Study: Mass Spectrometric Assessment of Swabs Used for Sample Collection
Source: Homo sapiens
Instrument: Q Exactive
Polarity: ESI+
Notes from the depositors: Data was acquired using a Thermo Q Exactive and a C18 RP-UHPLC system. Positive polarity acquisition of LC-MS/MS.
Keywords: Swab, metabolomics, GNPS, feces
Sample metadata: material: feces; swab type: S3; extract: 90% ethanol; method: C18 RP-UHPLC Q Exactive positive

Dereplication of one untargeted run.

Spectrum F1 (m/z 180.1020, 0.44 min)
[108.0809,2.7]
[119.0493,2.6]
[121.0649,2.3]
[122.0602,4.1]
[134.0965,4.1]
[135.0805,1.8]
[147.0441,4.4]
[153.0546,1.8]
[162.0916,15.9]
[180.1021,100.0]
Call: Ion C10H14NO2+, likely [M+H]+ of C10H13NO2; structure open. Confidence 0.84.
Chance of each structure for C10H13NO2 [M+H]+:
  CC(O)=C1CC(=O)C2=C1CCCN2 (16%)
  Maltoxazine, O=C1CCC2=C1N1CCCC1OC2 (7%)
  other (77%)
Peak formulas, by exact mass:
  108.0809 C7H10N+
  119.0493 C8H7O+
  121.0649 C8H9O+
  122.0602 C7H8NO+
  134.0965 C9H12N+
  135.0805 C9H11O+
  162.0916 C10H12NO+
  180.1021 precursor

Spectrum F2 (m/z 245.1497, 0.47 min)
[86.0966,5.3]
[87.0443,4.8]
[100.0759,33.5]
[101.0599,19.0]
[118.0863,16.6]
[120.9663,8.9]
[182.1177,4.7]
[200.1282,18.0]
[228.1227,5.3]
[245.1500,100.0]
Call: Composition C11H21N2O4+; not identified further. Class: Carboxylic acids and derivatives. Confidence 1.00.
Peak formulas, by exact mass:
  86.0966 C5H12N+
  87.0443 C4H7O2+
  100.0759 C5H10NO+
  101.0599 C5H9O2+
  118.0863 C5H12NO2+
  182.1177 C10H16NO2+
  200.1282 C10H18NO3+
  228.1227 C11H18NO4+
  245.1500 precursor

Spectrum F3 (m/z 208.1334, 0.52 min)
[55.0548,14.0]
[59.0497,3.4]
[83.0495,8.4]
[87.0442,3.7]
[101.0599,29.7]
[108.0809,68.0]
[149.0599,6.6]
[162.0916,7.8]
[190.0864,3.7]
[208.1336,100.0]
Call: Composition C12H18NO2+; not identified further. Confidence 0.99.
Peak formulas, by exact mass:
  55.0548 C4H7+
  59.0497 C3H7O+
  83.0495 C5H7O+
  87.0442 C4H7O2+
  101.0599 C5H9O2+
  108.0809 C7H10N+
  149.0599 C9H9O2+
  162.0916 C10H12NO+
  208.1336 precursor

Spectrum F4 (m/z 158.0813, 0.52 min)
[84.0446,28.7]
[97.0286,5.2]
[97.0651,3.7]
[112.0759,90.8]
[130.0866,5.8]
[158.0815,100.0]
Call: Composition C7H12NO3+; not identified further. Class: Carboxylic acids and derivatives. Confidence 1.00.
Chance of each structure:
  2-(ethylamino)pentanedioic acid, CCNC(CCC(=O)O)C(=O)O as [M+H-H2O]+ (10%)
  1-ethyl-5-oxopyrrolidine-2-carboxylic acid, CCN1C(=O)CCC1C(=O)O as [M+H]+ (6%)
  other (84%)
Peak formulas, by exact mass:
  84.0446 C4H6NO+
  97.0286 C5H5O2+
  97.0651 C6H9O+
  112.0759 C6H10NO+
  130.0866 C6H12NO2+
  158.0815 precursor

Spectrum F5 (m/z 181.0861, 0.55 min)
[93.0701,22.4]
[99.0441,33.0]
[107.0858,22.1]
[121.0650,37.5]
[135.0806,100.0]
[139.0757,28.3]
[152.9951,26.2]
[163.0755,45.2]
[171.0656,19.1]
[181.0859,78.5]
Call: Ion C10H13O3+, likely [M+H]+ of C10H12O3; structure open. Confidence 0.73.
Chance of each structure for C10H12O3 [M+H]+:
  Coniferyl alcohol, COc1cc(C=CCO)ccc1O (5%)
  other (95%)
Peak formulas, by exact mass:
  93.0701 C7H9+
  99.0441 C5H7O2+
  107.0858 C8H11+
  121.0650 C8H9O+
  135.0806 C9H11O+
  139.0757 C8H11O2+
  163.0755 C10H11O2+
  181.0859 precursor

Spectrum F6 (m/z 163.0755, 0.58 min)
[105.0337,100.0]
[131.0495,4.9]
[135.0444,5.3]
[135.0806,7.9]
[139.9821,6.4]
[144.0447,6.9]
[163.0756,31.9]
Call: Composition C10H11O2+; not identified further. Confidence 1.00.
Chance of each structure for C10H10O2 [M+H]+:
  Allyl benzoate, C=CCOC(=O)c1ccccc1 (48%)
  Benzoylacetone, CC(=O)CC(=O)c1ccccc1 (17%)
  other (35%)
Peak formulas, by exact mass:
  105.0337 C7H5O+
  131.0495 C9H7O+
  135.0444 C8H7O2+
  135.0806 C9H11O+
  163.0756 precursor

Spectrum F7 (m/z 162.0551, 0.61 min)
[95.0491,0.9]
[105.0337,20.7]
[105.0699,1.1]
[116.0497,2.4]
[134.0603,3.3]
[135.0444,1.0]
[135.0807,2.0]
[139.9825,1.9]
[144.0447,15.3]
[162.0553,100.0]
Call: Composition C9H8NO2+; not identified further. Confidence 0.99.
Peak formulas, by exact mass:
  95.0491 C6H7O+
  105.0337 C7H5O+
  116.0497 C8H6N+
  134.0603 C8H8NO+
  135.0444 C8H7O2+
  144.0447 C9H6NO+
  162.0553 precursor

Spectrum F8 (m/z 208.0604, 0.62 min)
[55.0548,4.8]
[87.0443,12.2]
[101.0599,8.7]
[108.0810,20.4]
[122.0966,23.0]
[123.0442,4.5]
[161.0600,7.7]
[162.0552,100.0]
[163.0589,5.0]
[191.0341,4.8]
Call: Ion C10H10NO4+, likely [M+H]+ of C10H9NO4; structure open. Confidence 0.95.
Chance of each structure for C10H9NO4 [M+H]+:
  2-(5,6-dihydroxy-1H-indol-3-yl)acetic acid, O=C(O)Cc1c[nH]c2cc(O)c(O)cc12 (4%)
  JS-1, O=C(O)C1Cc2cc(O)c(O)cc2C=N1 (3%)
  6,7-dihydro-5H-[1,3]dioxolo[4,5-f]indole-6-carboxylic acid, O=C(O)C1Cc2cc3c(cc2N1)OCO3 (3%)
  other (90%)
Peak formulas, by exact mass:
  55.0548 C4H7+
  87.0443 C4H7O2+
  108.0810 C7H10N+
  123.0442 C7H7O2+
  162.0552 C9H8NO2+
  191.0341 C10H7O4+

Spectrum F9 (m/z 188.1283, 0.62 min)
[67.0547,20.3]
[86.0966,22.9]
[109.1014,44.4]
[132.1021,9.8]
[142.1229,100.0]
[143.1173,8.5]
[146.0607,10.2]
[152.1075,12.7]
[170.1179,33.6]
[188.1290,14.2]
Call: Composition C9H18NO3+; not identified further. Confidence 1.00.
Peak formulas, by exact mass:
  67.0547 C5H7+
  86.0966 C5H12N+
  109.1014 C8H13+
  132.1021 C6H14NO2+
  142.1229 C8H16NO+
  152.1075 C9H14NO+
  170.1179 C9H16NO2+
  188.1290 precursor

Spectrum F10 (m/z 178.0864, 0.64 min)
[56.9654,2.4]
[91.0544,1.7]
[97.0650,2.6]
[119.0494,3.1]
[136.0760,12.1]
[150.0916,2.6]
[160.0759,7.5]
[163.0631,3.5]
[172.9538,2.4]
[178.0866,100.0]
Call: Composition C10H12NO2+; not identified further. Confidence 0.99.
Peak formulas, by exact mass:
  91.0544 C7H7+
  97.0650 C6H9O+
  119.0494 C8H7O+
  136.0760 C8H10NO+
  150.0916 C9H12NO+
  160.0759 C10H10NO+
  163.0631 C9H9NO2+•
  178.0866 precursor

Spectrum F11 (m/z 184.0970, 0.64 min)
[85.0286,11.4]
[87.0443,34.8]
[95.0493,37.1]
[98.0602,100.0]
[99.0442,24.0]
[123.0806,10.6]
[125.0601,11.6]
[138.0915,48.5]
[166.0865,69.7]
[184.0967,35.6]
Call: Composition C9H14NO3+; not identified further. Confidence 0.99.
Peak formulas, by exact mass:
  85.0286 C4H5O2+
  87.0443 C4H7O2+
  95.0493 C6H7O+
  98.0602 C5H8NO+
  99.0442 C5H7O2+
  123.0806 C8H11O+
  125.0601 C7H9O2+
  138.0915 C8H12NO+
  166.0865 C9H12NO2+
  184.0967 precursor

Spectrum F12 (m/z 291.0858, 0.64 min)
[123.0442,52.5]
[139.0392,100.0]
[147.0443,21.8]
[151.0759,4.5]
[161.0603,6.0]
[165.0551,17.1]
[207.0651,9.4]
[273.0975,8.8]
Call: epicatechin, C15H14O6, [M+H]+, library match (level 2). SMILES Oc1cc(O)c2c(c1)OC(c1ccc(O)c(O)c1)C(O)C2 Ambiguous: 3`,4,4`,5,7-Pentahydroxyflavan (Oc1cc(O)c2c(c1)OC(c1ccc(O)c(O)c1)CC2O) fits too. Class: Phenylpropanoids and polyketides / Flavonoids.
Peak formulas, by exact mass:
  123.0442 C7H7O2+
  139.0392 C7H7O3+
  147.0443 C9H7O2+
  161.0603 C10H9O2+
  165.0551 C9H9O3+
  207.0651 C11H11O4+

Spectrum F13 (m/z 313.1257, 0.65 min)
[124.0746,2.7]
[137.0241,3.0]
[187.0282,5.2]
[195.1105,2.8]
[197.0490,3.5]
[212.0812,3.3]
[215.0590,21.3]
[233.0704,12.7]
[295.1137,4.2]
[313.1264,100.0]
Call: No annotation.

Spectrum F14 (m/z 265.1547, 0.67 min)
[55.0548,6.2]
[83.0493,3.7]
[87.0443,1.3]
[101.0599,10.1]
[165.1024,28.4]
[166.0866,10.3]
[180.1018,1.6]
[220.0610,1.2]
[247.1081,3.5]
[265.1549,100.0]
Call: Composition C14H21N2O3+; not identified further. Confidence 0.99.
Peak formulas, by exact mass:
  55.0548 C4H7+
  83.0493 C5H7O+
  87.0443 C4H7O2+
  101.0599 C5H9O2+
  165.1024 C9H13N2O+
  166.0866 C9H12NO2+
  180.1018 C10H14NO2+
  265.1549 precursor

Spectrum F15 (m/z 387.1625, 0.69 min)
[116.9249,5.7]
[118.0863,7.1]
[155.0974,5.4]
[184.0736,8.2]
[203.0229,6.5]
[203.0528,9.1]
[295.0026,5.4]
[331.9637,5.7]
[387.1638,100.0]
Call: Unknown.

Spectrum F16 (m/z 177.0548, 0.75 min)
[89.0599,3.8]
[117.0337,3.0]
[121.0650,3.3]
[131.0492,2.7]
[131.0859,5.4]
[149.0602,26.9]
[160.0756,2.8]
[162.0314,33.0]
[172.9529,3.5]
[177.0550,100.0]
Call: Composition C10H9O3+; not identified further. Confidence 0.99.
Peak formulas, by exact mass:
  117.0337 C8H5O+
  121.0650 C8H9O+
  131.0492 C9H7O+
  149.0602 C9H9O2+
  162.0314 C9H6O3+•
  177.0550 precursor

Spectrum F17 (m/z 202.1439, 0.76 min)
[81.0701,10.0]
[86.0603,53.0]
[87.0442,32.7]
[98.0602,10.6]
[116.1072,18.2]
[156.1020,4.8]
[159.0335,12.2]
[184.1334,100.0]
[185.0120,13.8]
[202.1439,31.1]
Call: Ion C10H20NO3+, likely [M+H]+ of C10H19NO3; structure open. Confidence 0.89.
Peak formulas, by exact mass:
  81.0701 C6H9+
  86.0603 C4H8NO+
  87.0442 C4H7O2+
  98.0602 C5H8NO+
  116.1072 C6H14NO+
  156.1020 C8H14NO2+
  184.1334 C10H18NO2+
  202.1439 precursor

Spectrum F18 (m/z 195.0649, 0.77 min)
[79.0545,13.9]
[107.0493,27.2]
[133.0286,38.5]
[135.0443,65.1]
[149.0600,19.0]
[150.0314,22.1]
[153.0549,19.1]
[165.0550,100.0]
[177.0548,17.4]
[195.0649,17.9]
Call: Composition C10H11O4+; not identified further. Confidence 1.00.
Peak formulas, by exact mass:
  79.0545 C6H7+
  107.0493 C7H7O+
  133.0286 C8H5O2+
  135.0443 C8H7O2+
  149.0600 C9H9O2+
  150.0314 C8H6O3+•
  153.0549 C8H9O3+
  165.0550 C9H9O3+
  177.0548 C10H9O3+
  195.0649 precursor

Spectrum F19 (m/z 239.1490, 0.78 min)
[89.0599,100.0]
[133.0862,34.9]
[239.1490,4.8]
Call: Composition C10H23O6+; not identified further. Class: Organooxygen compounds. Possibly formed in the source. Confidence 1.00.
Peak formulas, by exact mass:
  89.0599 C4H9O2+
  133.0862 C6H13O3+
  239.1490 precursor

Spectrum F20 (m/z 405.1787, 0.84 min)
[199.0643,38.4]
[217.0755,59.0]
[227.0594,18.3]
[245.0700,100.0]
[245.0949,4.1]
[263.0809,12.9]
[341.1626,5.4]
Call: No confident match or formula.

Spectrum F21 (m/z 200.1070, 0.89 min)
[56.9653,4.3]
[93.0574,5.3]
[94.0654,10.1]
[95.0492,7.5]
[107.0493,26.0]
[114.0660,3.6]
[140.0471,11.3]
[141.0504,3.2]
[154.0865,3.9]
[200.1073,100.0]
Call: Ion C13H14NO+, likely [M+H]+ of C13H13NO; structure open. Confidence 0.97.
Peak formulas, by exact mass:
  93.0574 C6H7N+•
  94.0654 C6H8N+
  95.0492 C6H7O+
  107.0493 C7H7O+
  200.1073 precursor

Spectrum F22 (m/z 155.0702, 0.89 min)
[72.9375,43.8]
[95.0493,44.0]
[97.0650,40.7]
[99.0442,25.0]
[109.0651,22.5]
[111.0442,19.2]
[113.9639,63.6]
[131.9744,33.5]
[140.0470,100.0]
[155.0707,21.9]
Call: Ion C8H11O3+, likely [M+H]+ of C8H10O3; structure open. Class: Phenols. Confidence 0.95.
Chance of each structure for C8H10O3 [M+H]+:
  Syringol, COc1cccc(OC)c1O (34%)
  2,5-Dimethoxyphenol, COc1ccc(OC)c(O)c1 (6%)
  2,4-Dimethoxyphenol, COc1ccc(O)c(OC)c1 (4%)
  other (56%)
Peak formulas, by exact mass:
  95.0493 C6H7O+
  97.0650 C6H9O+
  99.0442 C5H7O2+
  109.0651 C7H9O+
  111.0442 C6H7O2+
  140.0470 C7H8O3+•
  155.0707 precursor

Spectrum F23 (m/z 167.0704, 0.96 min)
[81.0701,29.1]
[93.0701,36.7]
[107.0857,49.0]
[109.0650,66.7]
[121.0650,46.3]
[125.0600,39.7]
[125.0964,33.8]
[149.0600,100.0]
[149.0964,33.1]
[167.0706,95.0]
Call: The ion is best explained as C9H11O3+.
Peak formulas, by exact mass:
  81.0701 C6H9+
  93.0701 C7H9+
  109.0650 C7H9O+
  121.0650 C8H9O+
  125.0600 C7H9O2+
  149.0600 C9H9O2+
  167.0706 precursor

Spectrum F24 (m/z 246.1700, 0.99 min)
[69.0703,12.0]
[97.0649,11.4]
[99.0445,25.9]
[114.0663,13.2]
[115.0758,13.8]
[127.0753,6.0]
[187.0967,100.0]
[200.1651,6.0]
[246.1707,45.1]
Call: Ion formula probably C12H24NO4+. Confidence 0.90.
Peak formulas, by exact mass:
  69.0703 C5H9+
  97.0649 C6H9O+
  99.0445 C5H7O2+
  115.0758 C6H11O2+
  127.0753 C7H11O2+
  187.0967 C9H15O4+
  200.1651 C11H22NO2+
  246.1707 precursor

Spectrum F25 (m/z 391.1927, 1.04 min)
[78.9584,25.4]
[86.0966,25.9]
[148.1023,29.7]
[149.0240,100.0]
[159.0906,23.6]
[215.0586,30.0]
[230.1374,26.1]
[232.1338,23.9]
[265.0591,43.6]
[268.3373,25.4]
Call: Unassigned.

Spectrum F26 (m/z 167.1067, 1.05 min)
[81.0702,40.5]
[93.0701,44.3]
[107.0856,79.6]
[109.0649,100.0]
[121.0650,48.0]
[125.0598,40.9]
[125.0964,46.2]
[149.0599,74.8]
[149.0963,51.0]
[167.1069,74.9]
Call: Composition C10H15O2+; not identified further. Confidence 1.00.
Peak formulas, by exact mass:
  81.0702 C6H9+
  93.0701 C7H9+
  107.0856 C8H11+
  109.0649 C7H9O+
  121.0650 C8H9O+
  125.0598 C7H9O2+
  149.0963 C10H13O+
  167.1069 precursor

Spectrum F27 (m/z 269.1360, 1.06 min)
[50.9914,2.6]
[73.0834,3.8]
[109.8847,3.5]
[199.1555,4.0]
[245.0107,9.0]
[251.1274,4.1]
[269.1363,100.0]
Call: No annotation.

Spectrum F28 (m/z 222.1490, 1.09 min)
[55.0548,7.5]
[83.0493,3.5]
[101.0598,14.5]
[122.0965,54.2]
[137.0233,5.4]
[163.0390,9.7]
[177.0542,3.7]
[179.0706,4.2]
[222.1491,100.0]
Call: Composition C13H20NO2+; not identified further. Confidence 1.00.
Chance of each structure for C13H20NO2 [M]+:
  Cc1cc(C)[n+](CCCCC(=O)O)c(C)c1 (in silico) (14%)
  other (86%)
Peak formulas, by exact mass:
  55.0548 C4H7+
  83.0493 C5H7O+
  101.0598 C5H9O2+
  122.0965 C8H12N+
  222.1491 precursor

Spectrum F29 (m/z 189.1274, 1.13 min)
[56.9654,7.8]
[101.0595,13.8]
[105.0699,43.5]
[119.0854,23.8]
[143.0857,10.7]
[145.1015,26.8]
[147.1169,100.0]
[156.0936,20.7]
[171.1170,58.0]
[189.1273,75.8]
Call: Composition C13H17O+; not identified further. Confidence 1.00.
Peak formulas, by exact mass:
  105.0699 C8H9+
  119.0854 C9H11+
  143.0857 C11H11+
  145.1015 C11H13+
  147.1169 C11H15+
  156.0936 C12H12+•
  171.1170 C13H15+
  189.1273 precursor

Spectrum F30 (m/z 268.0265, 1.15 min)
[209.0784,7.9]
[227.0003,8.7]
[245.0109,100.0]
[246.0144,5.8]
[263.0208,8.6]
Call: No confident match or formula.

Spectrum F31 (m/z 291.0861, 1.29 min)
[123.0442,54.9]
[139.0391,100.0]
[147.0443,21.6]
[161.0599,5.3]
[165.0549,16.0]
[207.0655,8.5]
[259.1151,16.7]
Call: [M+H]+, C15H14O6, Oc1cc(O)c2c(c1)OC(c1ccc(O)c(O)c1)C(O)C2, epicatechin [level 2] Alternative with the same formula: 3`,4,4`,5,7-Pentahydroxyflavan (Oc1cc(O)c2c(c1)OC(c1ccc(O)c(O)c1)CC2O).
Peak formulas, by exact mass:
  123.0442 C7H7O2+
  139.0391 C7H7O3+
  147.0443 C9H7O2+
  161.0599 C10H9O2+
  165.0549 C9H9O3+
  207.0655 C11H11O4+

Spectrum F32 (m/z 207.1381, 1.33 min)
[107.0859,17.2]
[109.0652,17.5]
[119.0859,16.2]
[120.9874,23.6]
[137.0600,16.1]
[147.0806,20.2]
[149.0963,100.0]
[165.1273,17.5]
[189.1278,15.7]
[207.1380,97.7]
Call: Composition C13H19O2+; not identified further. Confidence 1.00.
Peak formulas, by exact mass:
  107.0859 C8H11+
  109.0652 C7H9O+
  119.0859 C9H11+
  137.0600 C8H9O2+
  147.0806 C10H11O+
  149.0963 C10H13O+
  165.1273 C11H17O+
  189.1278 C13H17O+
  207.1380 precursor

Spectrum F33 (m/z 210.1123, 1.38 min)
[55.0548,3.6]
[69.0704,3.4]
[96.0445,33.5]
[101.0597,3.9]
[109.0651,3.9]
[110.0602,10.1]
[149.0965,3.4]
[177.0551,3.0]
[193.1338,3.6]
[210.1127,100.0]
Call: Composition C11H16NO3+; not identified further. Confidence 0.97.
Peak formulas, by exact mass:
  55.0548 C4H7+
  69.0704 C5H9+
  96.0445 C5H6NO+
  101.0597 C5H9O2+
  109.0651 C7H9O+
  110.0602 C6H8NO+
  149.0965 C10H13O+
  210.1127 precursor

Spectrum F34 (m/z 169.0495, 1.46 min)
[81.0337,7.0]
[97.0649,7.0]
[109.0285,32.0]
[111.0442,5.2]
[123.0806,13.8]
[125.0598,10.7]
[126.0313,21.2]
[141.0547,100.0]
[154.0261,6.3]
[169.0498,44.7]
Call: Ion C8H9O4+, likely [M+H]+ of C8H8O4; structure open. Confidence 0.82.
Chance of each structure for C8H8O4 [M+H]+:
  2,6-Dimethoxyquinone, COC1=CC(=O)C=C(OC)C1=O (30%)
  2,5-Dimethoxy-1,4-benzoquinone, COC1=CC(=O)C(OC)=CC1=O (17%)
  4,5-dimethoxycyclohexa-3,5-diene-1,2-dione, COC1=CC(=O)C(=O)C=C1OC (9%)
  3,5-dimethoxycyclohexa-3,5-diene-1,2-dione, COC1=CC(=O)C(=O)C(OC)=C1 (5%)
  other (39%)
Peak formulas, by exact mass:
  81.0337 C5H5O+
  97.0649 C6H9O+
  109.0285 C6H5O2+
  111.0442 C6H7O2+
  125.0598 C7H9O2+
  126.0313 C6H6O3+•
  141.0547 C7H9O3+
  169.0498 precursor

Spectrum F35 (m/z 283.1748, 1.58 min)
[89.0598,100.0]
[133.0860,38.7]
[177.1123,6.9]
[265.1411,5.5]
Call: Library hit: Hexaethylene glycol; C12H26O7; [M+H]+; O(CCO)CCOCCOCCOCCOCCO. (Organic oxygen compounds > Organooxygen compounds).
Peak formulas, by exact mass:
  89.0598 C4H9O2+ from *CCOCCO
  133.0860 C6H13O3+ from *CCOCCOCCO
  177.1123 C8H17O4+ from *CCOCCOCCOCCO

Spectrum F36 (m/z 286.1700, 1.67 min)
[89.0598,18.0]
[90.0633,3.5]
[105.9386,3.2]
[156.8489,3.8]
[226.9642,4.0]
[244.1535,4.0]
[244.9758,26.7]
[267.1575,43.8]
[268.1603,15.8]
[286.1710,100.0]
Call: Not annotated.

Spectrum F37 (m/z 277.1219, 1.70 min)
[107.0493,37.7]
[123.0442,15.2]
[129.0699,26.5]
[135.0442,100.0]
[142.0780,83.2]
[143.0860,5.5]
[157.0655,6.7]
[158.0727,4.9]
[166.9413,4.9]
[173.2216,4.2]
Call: Composition C19H17O2+; not identified further. Confidence 0.99.
Peak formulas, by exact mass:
  107.0493 C7H7O+
  123.0442 C7H7O2+
  129.0699 C10H9+
  135.0442 C8H7O2+
  142.0780 C11H10+•
  143.0860 C11H11+
  157.0655 C11H9O+

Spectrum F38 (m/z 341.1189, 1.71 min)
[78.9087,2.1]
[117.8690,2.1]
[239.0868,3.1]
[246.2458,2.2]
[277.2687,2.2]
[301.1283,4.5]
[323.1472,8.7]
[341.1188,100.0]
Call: Unknown.
